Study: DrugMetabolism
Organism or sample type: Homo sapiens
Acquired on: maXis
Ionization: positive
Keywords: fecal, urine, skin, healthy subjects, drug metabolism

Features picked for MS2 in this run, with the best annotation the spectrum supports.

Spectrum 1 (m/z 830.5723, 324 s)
86.0944:3 153.1259:3 171.0491:3 184.0724:100[C5H15NO4P+] 185.0727:6 394.9125:3 427.3306:3 434.7758:3 491.3559:3 497.3836:3 535.3188:3 649.5135:4 649.5637:3 650.5099:4 668.2186:4 669.1191:3 766.3926:3 773.5108:6[C45H74O8P+ loss of C3H7N] 815.7061:4 827.7129:4 828.7038:3 830.5671:24[precursor]
Assignment: Fragments are those of a phosphatidylcholine. Mass fits PC 40:8, C48H80NO8P, as [M+H]+.

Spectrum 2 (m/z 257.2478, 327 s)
83.0847:8[C6H11+] 87.0802:5[C5H11O+] 89.0594:14 95.0868:3[C7H11+] 97.0658:10[C6H9O+] 98.1044:5 100.0817:4 103.0758:9[C5H11O2+] 111.0828:5 117.0922:11[C6H13O2+] 123.1178:6[C9H15+] 131.1026:4 135.0432:4 139.1105:9[C9H15O+] 140.1117:3 145.1201:6[C8H17O2+] 181.1659:4 187.1688:6[C11H23O2+ loss of C5H10] 219.1971:4 233.8946:4 239.2460:4 257.2467:100[precursor]
Assignment: Composition C16H33O2+; not identified further. Likely class: Fatty Acyls. Confidence 0.99.
Structure candidates for C16H32O2 [M+H]+, most likely first: 0.47 Methyl pentadecanoate, CCCCCCCCCCCCCCC(=O)OC; 0.03 Tetradecyl acetate, CCCCCCCCCCCCCCOC(C)=O; 0.03 Palmitic acid, CCCCCCCCCCCCCCCC(=O)O; 0.47 none of these

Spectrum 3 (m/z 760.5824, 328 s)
120.0233:2 184.0729:100 184.8909:2 186.0754:3 288.1644:3 622.4620:2 623.4915:5 624.5071:4[C37H71NO4P+] 625.5276:3 758.5714:16 760.5839:32[precursor]
Assignment: Fragments are those of a phosphatidylcholine. Mass fits PC 34:1, C42H82NO8P, as [M+H]+. Sum composition; the individual chains are not resolved.

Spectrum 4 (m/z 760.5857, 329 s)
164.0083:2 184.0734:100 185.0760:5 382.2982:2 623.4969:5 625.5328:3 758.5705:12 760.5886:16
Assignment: Level 3: PC 34:1 | C42H82NO8P | [M+H]+.

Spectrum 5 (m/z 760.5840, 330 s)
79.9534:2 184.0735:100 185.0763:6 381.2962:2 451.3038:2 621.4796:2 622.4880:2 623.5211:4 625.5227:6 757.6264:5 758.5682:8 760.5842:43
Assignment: Lipid: PC 34:1 (C42H82NO8P, [M+H]+).

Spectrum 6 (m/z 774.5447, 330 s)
86.0979:13 135.0994:11[C6H15O3+] 184.0733:77 185.0755:18 186.0737:11[C8H12NO4+] 228.1891:11 285.0140:12 292.3067:12 345.2589:11 385.2743:100[C25H37O3+] 386.2845:30 390.2776:76 391.2779:26 411.3132:12 508.2909:15 509.2775:21 633.5211:35[C43H69O3+] 634.5184:14 772.4881:11 772.5823:29 772.6150:30 774.5452:52[precursor]
Assignment: Composition C45H77NO7P+; not identified further. Likely class: Glycerophospholipids. Confidence 0.92.

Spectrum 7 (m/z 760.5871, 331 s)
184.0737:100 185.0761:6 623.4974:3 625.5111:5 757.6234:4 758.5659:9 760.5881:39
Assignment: Level 3: PC 34:1 | C42H82NO8P | [M+H]+.

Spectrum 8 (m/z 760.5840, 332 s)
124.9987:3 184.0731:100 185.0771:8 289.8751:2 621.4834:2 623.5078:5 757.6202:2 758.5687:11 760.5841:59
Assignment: Fragments are those of a phosphatidylcholine. Mass fits PC 34:1, C42H82NO8P, as [M+H]+.

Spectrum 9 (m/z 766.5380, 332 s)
184.0725:24[C5H15NO4P+] 186.0795:8 189.1229:8 330.2842:6 332.2954:6[C22H38NO+] 339.2816:10 341.3087:6 406.3289:7[C25H44NO3+] 479.3394:6 480.3220:5[C27H47NO4P+] 623.5047:24 624.5010:10 624.7093:6 625.4076:5 625.5200:100[C41H69O4+] 626.5234:45 627.5386:14 691.0316:6 763.5236:10 763.5963:10 764.5203:13 766.5467:40
Assignment: Composition C43H77NO8P+; not identified further. Likely class: Glycerophospholipids. Confidence 0.98.

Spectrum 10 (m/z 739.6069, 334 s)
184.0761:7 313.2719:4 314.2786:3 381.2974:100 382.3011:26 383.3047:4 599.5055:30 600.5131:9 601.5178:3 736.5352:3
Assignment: Composition C42H84NaO8+; not identified further. Confidence 0.96.

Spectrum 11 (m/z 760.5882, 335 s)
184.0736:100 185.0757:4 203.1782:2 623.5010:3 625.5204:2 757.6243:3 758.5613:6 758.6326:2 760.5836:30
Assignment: [M+H]+ of PC 34:1, C42H82NO8P (rule-based lipid annotation).

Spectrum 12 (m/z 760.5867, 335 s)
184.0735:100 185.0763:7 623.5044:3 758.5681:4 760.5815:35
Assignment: Lipid: PC 34:1 (C42H82NO8P, [M+H]+).
